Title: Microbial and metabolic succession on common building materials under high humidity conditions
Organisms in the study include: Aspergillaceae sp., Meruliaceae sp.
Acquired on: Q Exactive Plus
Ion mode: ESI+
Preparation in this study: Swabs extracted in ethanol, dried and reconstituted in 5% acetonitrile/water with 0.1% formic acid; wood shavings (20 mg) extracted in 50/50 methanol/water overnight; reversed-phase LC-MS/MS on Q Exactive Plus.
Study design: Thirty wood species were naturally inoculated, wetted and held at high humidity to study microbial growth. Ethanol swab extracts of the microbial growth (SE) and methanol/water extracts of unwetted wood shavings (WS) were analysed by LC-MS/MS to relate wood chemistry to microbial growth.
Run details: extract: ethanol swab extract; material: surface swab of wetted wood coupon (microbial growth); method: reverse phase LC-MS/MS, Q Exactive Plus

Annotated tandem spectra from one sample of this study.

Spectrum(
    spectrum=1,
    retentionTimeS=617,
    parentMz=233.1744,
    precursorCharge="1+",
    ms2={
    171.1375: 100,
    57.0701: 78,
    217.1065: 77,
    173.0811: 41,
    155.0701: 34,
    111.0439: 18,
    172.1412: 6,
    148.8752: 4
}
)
Likely formula C12H24O4 ([M+H]+, ion C12H25O4+).
Structure candidates for C12H24O4 [M+H]+, most likely first: 2-(2-hydroxyethoxy)ethyl octanoate, CCCCCCCC(=O)OCCOCCO, p=0.13; 2-(2-hydroxyethoxy)ethyl 2-ethylhexanoate, CCCCC(CC)C(=O)OCCOCCO, p=0.04; none of these, p=0.83
Peak formulas, by exact mass: 57.0701 C4H9+; 111.0439 C6H7O2+; 171.1375 C10H19O2+ loss of C2H6O2

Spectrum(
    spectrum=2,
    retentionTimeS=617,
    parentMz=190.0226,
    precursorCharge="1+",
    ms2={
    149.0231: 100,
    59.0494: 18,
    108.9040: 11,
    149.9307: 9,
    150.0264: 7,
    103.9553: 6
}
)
No annotation.

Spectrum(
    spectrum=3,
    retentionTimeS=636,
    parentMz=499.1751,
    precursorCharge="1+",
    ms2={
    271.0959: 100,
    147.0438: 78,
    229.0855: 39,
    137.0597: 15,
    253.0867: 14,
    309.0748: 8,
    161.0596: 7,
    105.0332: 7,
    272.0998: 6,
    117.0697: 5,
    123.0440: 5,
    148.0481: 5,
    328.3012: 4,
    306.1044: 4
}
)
Ion formula C30H27O7+; adduct and structure open.
Peak formulas, by exact mass: 105.0332 C7H5O+; 117.0697 C9H9+; 123.0440 C7H7O2+; 137.0597 C8H9O2+; 147.0438 C9H7O2+; 161.0596 C10H9O2+; 229.0855 C14H13O3+; 271.0959 C16H15O4+; 309.0748 C18H13O5+

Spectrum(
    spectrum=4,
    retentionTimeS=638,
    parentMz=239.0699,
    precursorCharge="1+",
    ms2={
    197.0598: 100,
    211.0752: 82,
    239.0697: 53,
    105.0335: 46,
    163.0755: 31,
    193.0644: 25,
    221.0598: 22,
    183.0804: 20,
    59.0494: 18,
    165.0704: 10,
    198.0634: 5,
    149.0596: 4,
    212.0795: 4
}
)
Ion formula C15H11O3+; adduct and structure open.
Peak formulas, by exact mass: 105.0335 C7H5O+; 165.0704 C13H9+ loss of C2H2O3; 183.0804 C13H11O+ loss of C2O2; 193.0644 C14H9O+ loss of CH2O2; 197.0598 C13H9O2+ loss of C2H2O; 211.0752 C14H11O2+ loss of CO; 221.0598 C15H9O2+ loss of H2O; 239.0697 precursor

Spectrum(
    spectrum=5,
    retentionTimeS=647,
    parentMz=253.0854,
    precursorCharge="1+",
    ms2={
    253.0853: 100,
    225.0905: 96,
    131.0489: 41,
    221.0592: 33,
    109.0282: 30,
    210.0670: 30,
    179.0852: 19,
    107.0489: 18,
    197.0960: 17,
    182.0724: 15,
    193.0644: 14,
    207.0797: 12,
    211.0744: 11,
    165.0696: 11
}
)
Ion formula C16H13O3+; adduct and structure open.
Peak formulas, by exact mass: 107.0489 C7H7O+; 109.0282 C6H5O2+; 131.0489 C9H7O+; 165.0696 C13H9+ loss of C3H4O3; 179.0852 C14H11+ loss of C2H2O3; 182.0724 C13H10O+•; 193.0644 C14H9O+ loss of C2H4O2; 197.0960 C14H13O+ loss of C2O2; 207.0797 C15H11O+ loss of CH2O2; 210.0670 C14H10O2+•; 211.0744 C14H11O2+ loss of C2H2O; 221.0592 C15H9O2+ loss of CH4O; 225.0905 C15H13O2+ loss of CO; 253.0853 precursor

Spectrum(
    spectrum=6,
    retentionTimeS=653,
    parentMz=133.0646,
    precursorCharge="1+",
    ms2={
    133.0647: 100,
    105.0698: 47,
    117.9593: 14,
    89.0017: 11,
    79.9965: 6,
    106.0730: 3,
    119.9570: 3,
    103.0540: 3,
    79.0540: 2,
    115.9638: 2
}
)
Ion formula C9H9O+; adduct and structure open.
Peak formulas, by exact mass: 79.0540 C6H7+ loss of C3H2O; 103.0540 C8H7+ loss of CH2O; 105.0698 C8H9+ loss of CO; 133.0647 precursor

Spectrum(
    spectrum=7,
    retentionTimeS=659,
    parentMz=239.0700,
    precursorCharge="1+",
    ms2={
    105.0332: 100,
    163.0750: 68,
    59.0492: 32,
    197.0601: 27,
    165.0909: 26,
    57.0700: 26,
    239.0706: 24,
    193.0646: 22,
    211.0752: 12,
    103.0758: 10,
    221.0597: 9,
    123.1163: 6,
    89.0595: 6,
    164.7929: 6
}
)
Ion formula C15H11O3+; adduct and structure open.
Peak formulas, by exact mass: 105.0332 C7H5O+; 193.0646 C14H9O+ loss of CH2O2; 197.0601 C13H9O2+ loss of C2H2O; 211.0752 C14H11O2+ loss of CO; 221.0597 C15H9O2+ loss of H2O; 239.0706 precursor

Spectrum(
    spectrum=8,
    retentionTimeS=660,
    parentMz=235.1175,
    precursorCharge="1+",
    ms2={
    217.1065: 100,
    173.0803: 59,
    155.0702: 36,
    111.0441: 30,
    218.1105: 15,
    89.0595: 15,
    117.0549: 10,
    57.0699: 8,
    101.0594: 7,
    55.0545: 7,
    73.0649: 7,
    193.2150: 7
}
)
Likely formula C10H18O6 ([M+H]+, ion C10H19O6+).
Structure candidates for C10H18O6 [M+H]+, most likely first: bis(2-hydroxyethyl) hexanedioate, O=C(CCCCC(=O)OCCO)OCCO, p=0.31; bis(2-hydroxyethyl) 2,3-dimethylbutanedioate, CC(C(=O)OCCO)C(C)C(=O)OCCO, p=0.03; none of these, p=0.66
Peak formulas, by exact mass: 55.0545 C4H7+; 57.0699 C4H9+; 73.0649 C4H9O+; 89.0595 C4H9O2+; 101.0594 C5H9O2+; 111.0441 C6H7O2+; 117.0549 C5H9O3+; 155.0702 C8H11O3+ loss of C2H8O3; 173.0803 C8H13O4+ loss of C2H6O2; 217.1065 C10H17O5+ loss of H2O

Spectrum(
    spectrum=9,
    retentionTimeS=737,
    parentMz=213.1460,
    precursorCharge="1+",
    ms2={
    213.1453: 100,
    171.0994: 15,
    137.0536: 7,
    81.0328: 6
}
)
Likely formula C10H22O3 ([M+Na]+, ion C10H22NaO3+). Class: Organooxygen compounds. This ion alone may not settle the call.
Peak formulas, by exact mass: 171.0994 C7H16NaO3+ loss of C3H6; 213.1453 precursor
